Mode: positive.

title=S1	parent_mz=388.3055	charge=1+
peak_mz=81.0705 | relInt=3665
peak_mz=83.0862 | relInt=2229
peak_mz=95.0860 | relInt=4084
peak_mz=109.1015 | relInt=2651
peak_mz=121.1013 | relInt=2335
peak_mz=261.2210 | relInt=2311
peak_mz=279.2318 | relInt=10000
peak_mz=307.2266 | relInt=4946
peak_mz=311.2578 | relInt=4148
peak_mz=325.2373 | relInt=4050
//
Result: Likely formula C21H38O5 ([M+NH4]+, ion C21H42NO5+). Confidence 0.93. Retention time: 697 s.
Assigned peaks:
  325.2373 C19H33O4+ loss of C2H9NO
  311.2578 C19H35O3+ loss of C2H7NO2
  307.2266 C19H31O3+ loss of C2H11NO2
  279.2318 C18H31O2+ loss of C3H11NO3
  261.2210 C18H29O+ loss of C3H13NO4
  121.1013 C9H13+
  109.1015 C8H13+
  95.0860 C7H11+
  83.0862 C6H11+
  81.0705 C6H9+

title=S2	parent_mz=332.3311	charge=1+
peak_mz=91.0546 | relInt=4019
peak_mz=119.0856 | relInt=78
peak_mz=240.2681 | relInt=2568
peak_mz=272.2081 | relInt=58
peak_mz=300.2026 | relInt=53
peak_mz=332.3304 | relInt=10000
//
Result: Benzyl-dimethyl-tetradecylammonium, CCCCCCCCCCCCCC[N+](C)(C)Cc1ccccc1 or a close isomer (C23H42N, [M]+). Class: Benzene and substituted derivatives. Confidence 0.99. Retention time: 688 s.
Chance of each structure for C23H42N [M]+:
  Benzyl-dimethyl-tetradecylammonium, CCCCCCCCCCCCCC[N+](C)(C)Cc1ccccc1, p=0.99
  not listed, p=0.01
Assigned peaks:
  332.3304 precursor
  240.2681 C16H34N+ loss of C7H8
  91.0546 C7H7+

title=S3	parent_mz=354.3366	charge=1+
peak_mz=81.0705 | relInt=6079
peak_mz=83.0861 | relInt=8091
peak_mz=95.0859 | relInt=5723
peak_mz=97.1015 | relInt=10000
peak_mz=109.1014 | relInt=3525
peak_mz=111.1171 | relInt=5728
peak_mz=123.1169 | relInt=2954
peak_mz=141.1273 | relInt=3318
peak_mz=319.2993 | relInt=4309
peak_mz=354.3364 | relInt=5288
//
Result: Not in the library, but it fragments like a known compound (NCCCCCCCCCCCCCCCC(=O)C1CCCCC1) offset by +15.9949 = +O. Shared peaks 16, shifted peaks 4. So [M+H]+ of C22H43NO2. Treat the relationship as a lead only. Retention time: 715 s.
Assigned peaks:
  354.3364 precursor
  141.1273 C9H17O+
  123.1169 C9H15+
  111.1171 C8H15+
  109.1014 C8H13+
  97.1015 C7H13+
  95.0859 C7H11+
  83.0861 C6H11+
  81.0705 C6H9+

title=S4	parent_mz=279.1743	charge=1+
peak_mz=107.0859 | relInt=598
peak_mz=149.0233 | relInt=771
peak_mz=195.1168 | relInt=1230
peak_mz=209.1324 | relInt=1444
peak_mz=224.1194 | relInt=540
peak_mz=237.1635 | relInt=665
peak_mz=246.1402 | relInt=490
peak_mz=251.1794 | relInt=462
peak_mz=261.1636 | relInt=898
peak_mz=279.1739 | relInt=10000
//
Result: Ion formula C20H23O+; adduct and structure open. Confidence 0.99. Retention time: 699 s.
Assigned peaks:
  279.1739 precursor
  261.1636 C20H21+ loss of H2O
  251.1794 C19H23+ loss of CO
  246.1402 C19H18+•
  237.1635 C18H21+ loss of C2H2O
  224.1194 C16H16O+•
  209.1324 C16H17+ loss of C4H6O
  195.1168 C15H15+ loss of C5H8O
  107.0859 C8H11+ loss of C12H12O

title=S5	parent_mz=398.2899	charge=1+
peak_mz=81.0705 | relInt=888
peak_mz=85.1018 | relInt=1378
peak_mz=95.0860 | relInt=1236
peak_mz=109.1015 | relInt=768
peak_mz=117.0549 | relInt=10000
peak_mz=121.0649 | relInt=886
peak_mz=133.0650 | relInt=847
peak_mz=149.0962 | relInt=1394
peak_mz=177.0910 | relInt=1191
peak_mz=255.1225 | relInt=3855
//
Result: Likely formula C22H36O5 ([M+NH4]+, ion C22H40NO5+). Confidence 0.95. Retention time: 704 s.
Assigned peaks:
  255.1225 C13H19O5+ loss of C9H21N
  177.0910 C11H13O2+
  149.0962 C10H13O+
  133.0650 C9H9O+
  121.0649 C8H9O+
  117.0549 C5H9O3+
  109.1015 C8H13+
  95.0860 C7H11+
  85.1018 C6H13+
  81.0705 C6H9+

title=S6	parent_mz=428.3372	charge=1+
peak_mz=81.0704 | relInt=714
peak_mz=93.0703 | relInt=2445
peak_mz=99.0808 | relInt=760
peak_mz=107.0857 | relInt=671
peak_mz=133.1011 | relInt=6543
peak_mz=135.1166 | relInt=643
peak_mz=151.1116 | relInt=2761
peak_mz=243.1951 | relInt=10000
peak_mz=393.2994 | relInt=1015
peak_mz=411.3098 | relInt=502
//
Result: Likely formula C24H42O5 ([M+NH4]+, ion C24H46NO5+). Confidence 0.99. Retention time: 709 s.
Assigned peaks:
  243.1951 C14H27O3+ loss of C10H19NO2
  151.1116 C10H15O+
  135.1166 C10H15+
  133.1011 C10H13+
  107.0857 C8H11+
  99.0808 C6H11O+
  93.0703 C7H9+
  81.0704 C6H9+

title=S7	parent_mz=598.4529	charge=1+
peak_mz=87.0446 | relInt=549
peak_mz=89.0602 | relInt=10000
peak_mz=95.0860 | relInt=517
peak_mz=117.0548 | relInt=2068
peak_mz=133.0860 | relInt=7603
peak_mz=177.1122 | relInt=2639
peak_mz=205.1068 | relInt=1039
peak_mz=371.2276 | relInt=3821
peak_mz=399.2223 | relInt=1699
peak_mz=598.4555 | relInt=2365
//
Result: Likely formula C30H60O10 ([M+NH4]+, ion C30H64NO10+). Class: Carboxylic acids and derivatives. Confidence 0.92. Retention time: 716 s.
Chance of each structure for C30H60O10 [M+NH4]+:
  CCCCCCCCCCCCCC(=O)OCCOCCOCCOCCOCCOCCOCCOCCO, p=0.22
  not listed, p=0.78
Assigned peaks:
  598.4555 precursor
  399.2223 C17H35O10+ loss of C13H29N
  371.2276 C16H35O9+
  205.1068 C9H17O5+
  177.1122 C8H17O4+
  133.0860 C6H13O3+
  117.0548 C5H9O3+
  95.0860 C7H11+
  89.0602 C4H9O2+
  87.0446 C4H7O2+

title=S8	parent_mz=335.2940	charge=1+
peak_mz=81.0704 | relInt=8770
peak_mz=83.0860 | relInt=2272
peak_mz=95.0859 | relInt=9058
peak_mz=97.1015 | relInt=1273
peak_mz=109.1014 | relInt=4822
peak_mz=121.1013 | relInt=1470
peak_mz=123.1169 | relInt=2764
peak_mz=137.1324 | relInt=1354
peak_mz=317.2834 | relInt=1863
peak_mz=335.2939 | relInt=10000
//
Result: Ion formula C22H39O2+; adduct and structure open. Confidence 1.00. Retention time: 702 s.
Assigned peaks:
  335.2939 precursor
  137.1324 C10H17+ loss of C12H22O2
  123.1169 C9H15+
  121.1013 C9H13+
  109.1014 C8H13+
  97.1015 C7H13+
  95.0859 C7H11+
  83.0860 C6H11+
  81.0704 C6H9+

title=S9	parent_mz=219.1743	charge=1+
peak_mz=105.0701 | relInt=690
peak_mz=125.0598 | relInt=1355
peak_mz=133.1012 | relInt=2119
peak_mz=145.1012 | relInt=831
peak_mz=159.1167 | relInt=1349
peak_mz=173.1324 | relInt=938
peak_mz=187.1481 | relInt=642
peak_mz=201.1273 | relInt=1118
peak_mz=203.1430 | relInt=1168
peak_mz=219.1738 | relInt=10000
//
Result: Ion formula C15H23O+; adduct and structure open. Confidence 1.00. Retention time: 699 s.
Assigned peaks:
  219.1738 precursor
  203.1430 C14H19O+ loss of CH4
  187.1481 C14H19+ loss of CH4O
  173.1324 C13H17+ loss of C2H6O
  159.1167 C12H15+ loss of C3H8O
  145.1012 C11H13+ loss of C4H10O
  133.1012 C10H13+ loss of C5H10O
  105.0701 C8H9+ loss of C7H14O

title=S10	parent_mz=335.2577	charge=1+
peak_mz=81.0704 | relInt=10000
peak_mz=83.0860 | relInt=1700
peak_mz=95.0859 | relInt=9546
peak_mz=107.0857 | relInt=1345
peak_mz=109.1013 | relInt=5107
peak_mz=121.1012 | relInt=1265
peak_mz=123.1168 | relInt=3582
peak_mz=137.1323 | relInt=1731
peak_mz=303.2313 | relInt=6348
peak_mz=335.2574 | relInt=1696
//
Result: Ion formula C21H35O3+; adduct and structure open. Confidence 1.00. Retention time: 701 s.
Assigned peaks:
  335.2574 precursor
  137.1323 C10H17+ loss of C11H18O3
  123.1168 C9H15+
  121.1012 C9H13+
  109.1013 C8H13+
  107.0857 C8H11+
  95.0859 C7H11+
  83.0860 C6H11+
  81.0704 C6H9+

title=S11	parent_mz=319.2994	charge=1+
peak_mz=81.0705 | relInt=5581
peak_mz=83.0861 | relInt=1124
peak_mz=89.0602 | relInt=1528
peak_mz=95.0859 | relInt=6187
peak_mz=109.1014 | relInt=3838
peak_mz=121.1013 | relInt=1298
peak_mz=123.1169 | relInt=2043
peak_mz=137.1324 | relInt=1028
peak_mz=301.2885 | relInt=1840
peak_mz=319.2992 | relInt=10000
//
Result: Ion formula C22H39O+; adduct and structure open. Confidence 1.00. Retention time: 695 s.
Assigned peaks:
  319.2992 precursor
  137.1324 C10H17+ loss of C12H22O
  123.1169 C9H15+ loss of C13H24O
  121.1013 C9H13+ loss of C13H26O
  109.1014 C8H13+
  95.0859 C7H11+
  83.0861 C6H11+
  81.0705 C6H9+

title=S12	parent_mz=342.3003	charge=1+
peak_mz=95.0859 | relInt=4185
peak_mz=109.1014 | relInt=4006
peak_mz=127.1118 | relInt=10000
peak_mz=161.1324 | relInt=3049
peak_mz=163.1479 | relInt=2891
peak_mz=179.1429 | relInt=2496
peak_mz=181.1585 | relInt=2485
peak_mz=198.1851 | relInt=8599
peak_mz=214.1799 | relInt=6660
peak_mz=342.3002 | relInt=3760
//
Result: Ion formula C20H40NO3+; adduct and structure open. Confidence 0.91. Retention time: 687 s.
Assigned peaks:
  342.3002 precursor
  214.1799 C12H24NO2+ loss of C8H16O
  198.1851 C12H24NO+ loss of C8H16O2
  181.1585 C12H21O+ loss of C8H19NO2
  179.1429 C12H19O+ loss of C8H21NO2
  163.1479 C12H19+ loss of C8H21NO3
  161.1324 C12H17+ loss of C8H23NO3
  127.1118 C8H15O+
  109.1014 C8H13+
  95.0859 C7H11+

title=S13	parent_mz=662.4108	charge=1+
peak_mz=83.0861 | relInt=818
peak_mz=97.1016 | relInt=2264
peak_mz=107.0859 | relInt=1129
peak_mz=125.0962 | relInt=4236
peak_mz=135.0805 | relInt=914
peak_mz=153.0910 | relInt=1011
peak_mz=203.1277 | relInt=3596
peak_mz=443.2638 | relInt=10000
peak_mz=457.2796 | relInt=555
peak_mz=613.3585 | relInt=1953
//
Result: Likely formula C33H56O12 ([M+NH4]+, ion C33H60NO12+). Confidence 0.99. Retention time: 695 s.
Chance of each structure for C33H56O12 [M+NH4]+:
  COC(=O)CCCCCCCC(=O)OCC(COC(=O)CCCCCCCC(=O)OC)OC(=O)CCCCCCCC(=O)OC (in silico), p=0.17
  not listed, p=0.83
Assigned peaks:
  613.3585 C32H53O11+ loss of CH7NO
  457.2796 C24H41O8+
  443.2638 C23H39O8+
  203.1277 C10H19O4+
  153.0910 C9H13O2+
  135.0805 C9H11O+
  125.0962 C8H13O+
  107.0859 C8H11+
  97.1016 C7H13+
  83.0861 C6H11+

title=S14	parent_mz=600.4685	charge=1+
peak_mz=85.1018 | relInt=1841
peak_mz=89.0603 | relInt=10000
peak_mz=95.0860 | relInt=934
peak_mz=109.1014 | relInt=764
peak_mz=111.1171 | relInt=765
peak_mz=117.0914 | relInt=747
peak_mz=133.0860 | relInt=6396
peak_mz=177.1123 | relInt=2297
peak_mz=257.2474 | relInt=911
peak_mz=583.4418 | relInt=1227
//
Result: [M+NH4]+ of C30H62O10. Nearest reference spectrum Polidocanol, CCCCCCCCCCCCOCCOCCOCCOCCOCCOCCOCCOCCOCCO; the fit is partial, so an isomer is as likely. Chain, branch and double-bond positions are not determined. Retention time: 688 s.
Assigned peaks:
  583.4418 C30H63O10+ loss of NH3
  257.2474 C16H33O2+
  177.1123 C8H17O4+
  133.0860 C6H13O3+
  117.0914 C6H13O2+
  111.1171 C8H15+
  89.0603 C4H9O2+
  85.1018 C6H13+

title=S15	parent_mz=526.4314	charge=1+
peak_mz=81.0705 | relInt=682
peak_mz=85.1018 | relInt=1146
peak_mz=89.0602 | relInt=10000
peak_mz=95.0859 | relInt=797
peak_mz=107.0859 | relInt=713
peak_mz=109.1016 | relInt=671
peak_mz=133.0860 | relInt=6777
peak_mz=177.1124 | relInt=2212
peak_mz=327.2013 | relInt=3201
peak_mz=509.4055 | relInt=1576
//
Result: Likely formula C27H56O8 ([M+NH4]+, ion C27H60NO8+). Class: Organooxygen compounds. Confidence 0.93. Retention time: 707 s.
Chance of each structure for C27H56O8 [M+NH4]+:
  CCCCCCCCCCCCCOCCOCCOCCOCCOCCOCCOCCO, p=0.19
  CCCCCCCCCCCC(C)OCCOCCOCCOCCOCCOCCOCCO (in silico), p=0.10
  not listed, p=0.71
Assigned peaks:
  509.4055 C27H57O8+ loss of NH3
  327.2013 C14H31O8+ loss of C13H29N
  109.1016 C8H13+
  107.0859 C8H11+
  95.0859 C7H11+
  85.1018 C6H13+
  81.0705 C6H9+

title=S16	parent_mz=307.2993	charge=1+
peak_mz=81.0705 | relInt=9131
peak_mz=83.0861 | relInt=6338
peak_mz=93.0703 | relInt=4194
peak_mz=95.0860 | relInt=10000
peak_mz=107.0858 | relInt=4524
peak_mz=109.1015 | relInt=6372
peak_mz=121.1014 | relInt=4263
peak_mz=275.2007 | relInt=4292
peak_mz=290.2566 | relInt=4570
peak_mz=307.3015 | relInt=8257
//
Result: Best ion formula, uncertain: C21H39O+. Confidence 0.81. Retention time: 704 s.
Assigned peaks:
  307.3015 precursor
  121.1014 C9H13+ loss of C12H26O
  109.1015 C8H13+ loss of C13H26O
  107.0858 C8H11+
  95.0860 C7H11+
  93.0703 C7H9+
  83.0861 C6H11+
  81.0705 C6H9+

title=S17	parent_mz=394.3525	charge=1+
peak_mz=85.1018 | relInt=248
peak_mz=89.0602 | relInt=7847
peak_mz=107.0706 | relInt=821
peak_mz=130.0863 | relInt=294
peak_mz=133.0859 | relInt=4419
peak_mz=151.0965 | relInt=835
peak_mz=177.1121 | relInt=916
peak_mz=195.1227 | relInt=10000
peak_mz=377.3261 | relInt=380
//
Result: Likely formula C21H44O5 ([M+NH4]+, ion C21H48NO5+). Class: Organooxygen compounds. Confidence 0.98. Retention time: 704 s.
Chance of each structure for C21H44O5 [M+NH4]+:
  2-[2-[2-(2-tridecoxyethoxy)ethoxy]ethoxy]ethanol, CCCCCCCCCCCCCOCCOCCOCCOCCO, p=0.09
  2-[2-[2-(2-tridecan-7-yloxyethoxy)ethoxy]ethoxy]ethanol, CCCCCCC(CCCCCC)OCCOCCOCCOCCO, p=0.06
  CCCCCCCCCCCC(C)OCCOCCOCCOCCO (in silico), p=0.04
  not listed, p=0.81
Assigned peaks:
  195.1227 C8H19O5+ loss of C13H29N
  151.0965 C6H15O4+
  107.0706 C4H11O3+

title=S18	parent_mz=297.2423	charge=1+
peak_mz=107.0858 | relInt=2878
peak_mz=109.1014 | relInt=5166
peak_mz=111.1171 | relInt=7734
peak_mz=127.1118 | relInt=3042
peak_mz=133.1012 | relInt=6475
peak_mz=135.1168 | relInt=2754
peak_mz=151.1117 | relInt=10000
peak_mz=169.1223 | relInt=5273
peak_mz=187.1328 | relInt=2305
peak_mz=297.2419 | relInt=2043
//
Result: Ion formula C18H33O3+; adduct and structure open. Confidence 0.97. Retention time: 689 s.
Assigned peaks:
  297.2419 precursor
  187.1328 C10H19O3+ loss of C8H14
  169.1223 C10H17O2+ loss of C8H16O
  151.1117 C10H15O+ loss of C8H18O2
  135.1168 C10H15+ loss of C8H18O3
  133.1012 C10H13+ loss of C8H20O3
  127.1118 C8H15O+ loss of C10H18O2
  111.1171 C8H15+ loss of C10H18O3
  109.1014 C8H13+ loss of C10H20O3
  107.0858 C8H11+ loss of C10H22O3

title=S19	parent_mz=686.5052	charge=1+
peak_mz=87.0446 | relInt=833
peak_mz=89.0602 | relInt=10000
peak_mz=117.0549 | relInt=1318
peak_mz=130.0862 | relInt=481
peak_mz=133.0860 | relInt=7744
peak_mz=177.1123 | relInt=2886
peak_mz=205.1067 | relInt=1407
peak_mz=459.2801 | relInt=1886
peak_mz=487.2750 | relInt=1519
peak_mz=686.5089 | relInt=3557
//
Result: Likely formula C34H68O12 ([M+NH4]+, ion C34H72NO12+). Confidence 0.93. Retention time: 713 s.
Chance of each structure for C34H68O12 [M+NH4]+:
  CCCCCCCCCCCCCC(=O)OCCOCCOCCOCCOCCOCCOCCOCCOCCOCCO, p=0.48
  CCCCCCCCCCCCCCOCCOCCOCCOCCOCCOCCOCCOCCOCCOCC(=O)O, p=0.03
  not listed, p=0.49
Assigned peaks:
  686.5089 precursor
  487.2750 C21H43O12+ loss of C13H29N
  459.2801 C20H43O11+
  205.1067 C9H17O5+
  177.1123 C8H17O4+
  133.0860 C6H13O3+
  117.0549 C5H9O3+
  89.0602 C4H9O2+
  87.0446 C4H7O2+

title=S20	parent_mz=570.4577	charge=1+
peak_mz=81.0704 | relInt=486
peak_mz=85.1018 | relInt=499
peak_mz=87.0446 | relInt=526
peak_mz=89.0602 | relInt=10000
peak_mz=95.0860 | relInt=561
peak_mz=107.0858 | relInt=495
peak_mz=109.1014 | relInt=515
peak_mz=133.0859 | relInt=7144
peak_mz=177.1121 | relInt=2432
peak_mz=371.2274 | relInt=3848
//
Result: Likely formula C29H60O9 ([M+NH4]+, ion C29H64NO9+). Class: Organooxygen compounds. Confidence 0.93. Retention time: 701 s.
Chance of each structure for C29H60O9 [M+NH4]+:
  CCCCCCCCCCCCCOCCOCCOCCOCCOCCOCCOCCOCCO, p=0.30
  CC(C)CCCCCCCCCCOCCOCCOCCOCCOCCOCCOCCOCCO, p=0.07
  not listed, p=0.63
Assigned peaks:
  371.2274 C16H35O9+ loss of C13H29N
  177.1121 C8H17O4+
  133.0859 C6H13O3+
  109.1014 C8H13+
  107.0858 C8H11+
  95.0860 C7H11+
  89.0602 C4H9O2+
  87.0446 C4H7O2+
  85.1018 C6H13+
  81.0704 C6H9+

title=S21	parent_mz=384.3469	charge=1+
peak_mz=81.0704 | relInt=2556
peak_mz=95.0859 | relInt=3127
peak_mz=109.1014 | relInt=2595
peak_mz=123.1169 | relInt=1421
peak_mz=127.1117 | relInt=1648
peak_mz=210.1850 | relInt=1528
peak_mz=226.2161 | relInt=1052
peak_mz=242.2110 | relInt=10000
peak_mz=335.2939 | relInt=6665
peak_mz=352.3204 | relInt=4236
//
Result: Ion formula C23H46NO3+; adduct and structure open. Confidence 0.99. Retention time: 694 s.
Assigned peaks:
  242.2110 C14H28NO2+ loss of C9H18O
  226.2161 C14H28NO+ loss of C9H18O2
  210.1850 C13H24NO+ loss of C10H22O2
  127.1117 C8H15O+
  123.1169 C9H15+
  109.1014 C8H13+
  95.0859 C7H11+
  81.0704 C6H9+

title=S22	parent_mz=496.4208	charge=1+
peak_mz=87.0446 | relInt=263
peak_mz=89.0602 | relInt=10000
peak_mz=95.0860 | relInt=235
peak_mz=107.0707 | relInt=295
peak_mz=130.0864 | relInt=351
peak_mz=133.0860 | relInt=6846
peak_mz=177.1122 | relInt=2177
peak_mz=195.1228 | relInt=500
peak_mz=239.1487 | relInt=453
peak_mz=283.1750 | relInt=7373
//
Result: Likely formula C26H54O7 ([M+NH4]+, ion C26H58NO7+). Class: Organooxygen compounds. Confidence 0.91. Retention time: 720 s.
Chance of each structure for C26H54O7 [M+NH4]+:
  3,6,9,12,15,18-Hexaoxadotriacontan-1-ol, CCCCCCCCCCCCCCOCCOCCOCCOCCOCCOCCO, p=0.30
  CCCCCCCCCCCCC(C)OCCOCCOCCOCCOCCOCCO (in silico), p=0.07
  not listed, p=0.63
Assigned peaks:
  283.1750 C12H27O7+
  239.1487 C10H23O6+
  195.1228 C8H19O5+

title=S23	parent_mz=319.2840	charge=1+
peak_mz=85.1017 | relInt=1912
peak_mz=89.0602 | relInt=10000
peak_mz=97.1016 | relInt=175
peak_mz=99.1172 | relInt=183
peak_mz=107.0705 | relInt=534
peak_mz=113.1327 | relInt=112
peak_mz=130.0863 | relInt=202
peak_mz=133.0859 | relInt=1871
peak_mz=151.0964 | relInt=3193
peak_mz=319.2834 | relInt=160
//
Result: Level 2: Triethylene Glycol Monododecyl Ether | C18H38O4 | [M+H]+ | CCCCCCCCCCCCOCCOCCOCCO Chain, branch and double-bond positions are not determined. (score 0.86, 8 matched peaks). Retention time: 692 s.
Assigned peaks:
  319.2834 precursor
  151.0964 C6H15O4+ loss of C12H24
  113.1327 C8H17+
  107.0705 C4H11O3+
  99.1172 C7H15+
  97.1016 C7H13+
  85.1017 C6H13+

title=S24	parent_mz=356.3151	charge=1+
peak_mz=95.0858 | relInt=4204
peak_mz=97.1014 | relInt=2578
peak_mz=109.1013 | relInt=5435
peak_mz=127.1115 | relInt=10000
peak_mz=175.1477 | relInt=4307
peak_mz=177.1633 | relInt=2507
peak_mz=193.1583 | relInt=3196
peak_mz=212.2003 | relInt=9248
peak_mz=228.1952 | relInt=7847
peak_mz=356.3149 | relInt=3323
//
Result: Ion formula C21H42NO3+; adduct and structure open. Confidence 0.94. Retention time: 701 s.
Assigned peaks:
  356.3149 precursor
  193.1583 C13H21O+ loss of C8H21NO2
  177.1633 C13H21+ loss of C8H21NO3
  175.1477 C13H19+ loss of C8H23NO3
  127.1115 C8H15O+
  109.1013 C8H13+
  97.1014 C7H13+
  95.0858 C7H11+

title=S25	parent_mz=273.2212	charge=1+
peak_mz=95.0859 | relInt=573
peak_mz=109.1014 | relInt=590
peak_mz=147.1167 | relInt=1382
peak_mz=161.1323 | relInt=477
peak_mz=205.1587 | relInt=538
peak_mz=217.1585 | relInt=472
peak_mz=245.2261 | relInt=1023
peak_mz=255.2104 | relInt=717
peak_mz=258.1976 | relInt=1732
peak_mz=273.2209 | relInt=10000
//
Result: Ion formula C19H29O+; adduct and structure open. Confidence 1.00. Retention time: 713 s.
Assigned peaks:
  273.2209 precursor
  258.1976 C18H26O+•
  255.2104 C19H27+ loss of H2O
  245.2261 C18H29+ loss of CO
  217.1585 C15H21O+ loss of C4H8
  205.1587 C14H21O+ loss of C5H8
  161.1323 C12H17+ loss of C7H12O
  147.1167 C11H15+ loss of C8H14O
  109.1014 C8H13+ loss of C11H16O
  95.0859 C7H11+ loss of C12H18O

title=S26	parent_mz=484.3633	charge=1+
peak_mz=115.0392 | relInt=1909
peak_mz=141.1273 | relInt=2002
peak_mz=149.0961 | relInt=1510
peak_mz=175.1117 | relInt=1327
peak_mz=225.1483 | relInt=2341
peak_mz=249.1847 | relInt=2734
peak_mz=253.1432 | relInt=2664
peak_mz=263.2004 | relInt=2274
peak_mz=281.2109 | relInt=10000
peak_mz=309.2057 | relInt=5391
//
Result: Likely formula C27H46O6 ([M+NH4]+, ion C27H50NO6+). Confidence 0.96. Retention time: 724 s.
Assigned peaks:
  281.2109 C17H29O3+
  263.2004 C17H27O2+
  253.1432 C14H21O4+
  249.1847 C16H25O2+
  225.1483 C13H21O3+
  175.1117 C12H15O+
  149.0961 C10H13O+
  141.1273 C9H17O+
  115.0392 C5H7O3+

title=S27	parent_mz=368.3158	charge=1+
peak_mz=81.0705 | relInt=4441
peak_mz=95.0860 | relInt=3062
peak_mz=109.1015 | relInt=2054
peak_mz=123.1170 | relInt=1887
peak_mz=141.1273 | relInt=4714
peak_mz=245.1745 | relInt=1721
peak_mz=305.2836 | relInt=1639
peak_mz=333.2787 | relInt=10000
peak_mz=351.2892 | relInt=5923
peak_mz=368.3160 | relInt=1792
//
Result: Ion formula C22H42NO3+; adduct and structure open. Confidence 1.00. Retention time: 705 s.
Assigned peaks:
  368.3160 precursor
  351.2892 C22H39O3+ loss of NH3
  333.2787 C22H37O2+ loss of H2O + NH3
  141.1273 C9H17O+
  123.1170 C9H15+
  109.1015 C8H13+
  95.0860 C7H11+
  81.0705 C6H9+

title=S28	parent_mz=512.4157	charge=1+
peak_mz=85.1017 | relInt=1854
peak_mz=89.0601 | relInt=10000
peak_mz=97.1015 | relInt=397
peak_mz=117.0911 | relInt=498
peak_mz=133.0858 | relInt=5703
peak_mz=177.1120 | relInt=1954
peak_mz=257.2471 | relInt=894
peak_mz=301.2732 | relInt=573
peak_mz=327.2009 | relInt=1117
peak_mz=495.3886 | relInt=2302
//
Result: Likely formula C26H54O8 ([M+NH4]+, ion C26H58NO8+). Class: Organooxygen compounds. Confidence 0.99. Retention time: 689 s.
Chance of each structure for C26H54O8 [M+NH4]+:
  Dodecylheptaglycol, CCCCCCCCCCCCOCCOCCOCCOCCOCCOCCOCCO, p=0.30
  not listed, p=0.70
Assigned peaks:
  257.2471 C16H33O2+
  177.1120 C8H17O4+
  133.0858 C6H13O3+
  117.0911 C6H13O2+
  89.0601 C4H9O2+
  85.1017 C6H13+

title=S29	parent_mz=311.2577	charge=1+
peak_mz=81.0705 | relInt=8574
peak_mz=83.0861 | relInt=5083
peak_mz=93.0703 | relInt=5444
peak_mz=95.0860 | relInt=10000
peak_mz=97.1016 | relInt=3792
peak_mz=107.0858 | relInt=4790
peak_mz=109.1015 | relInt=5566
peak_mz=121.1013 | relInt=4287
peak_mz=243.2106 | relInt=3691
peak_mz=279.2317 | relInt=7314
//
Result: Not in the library, but it fragments like FA 20:2 offset by +1.9793 = +O -CH2. (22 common, 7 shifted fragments) Formula C19H34O3, [M+H]+. The formula is firmer than the structure. Retention time: 702 s.
Assigned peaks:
  121.1013 C9H13+ loss of C10H22O3
  109.1015 C8H13+
  107.0858 C8H11+
  97.1016 C7H13+
  95.0860 C7H11+
  93.0703 C7H9+
  83.0861 C6H11+
  81.0705 C6H9+

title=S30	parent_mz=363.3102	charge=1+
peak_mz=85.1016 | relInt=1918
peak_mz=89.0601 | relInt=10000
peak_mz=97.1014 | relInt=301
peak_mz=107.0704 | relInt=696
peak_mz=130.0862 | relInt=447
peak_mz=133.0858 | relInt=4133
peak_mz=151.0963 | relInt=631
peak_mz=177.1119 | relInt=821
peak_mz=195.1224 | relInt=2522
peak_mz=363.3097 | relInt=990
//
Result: Ion formula C20H43O5+; adduct and structure open. Confidence 1.00. Retention time: 692 s.
Assigned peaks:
  363.3097 precursor
  195.1224 C8H19O5+ loss of C12H24
  151.0963 C6H15O4+
  107.0704 C4H11O3+
  85.1016 C6H13+

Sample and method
Source given for the study: Microbiota
Acquired on: Q Exactive
Method: Q Exactive
Material: coral reef dissolved organic matter
Data set: 190325 TX CU18 MCSMAC MeOH H20 FA
MassIVE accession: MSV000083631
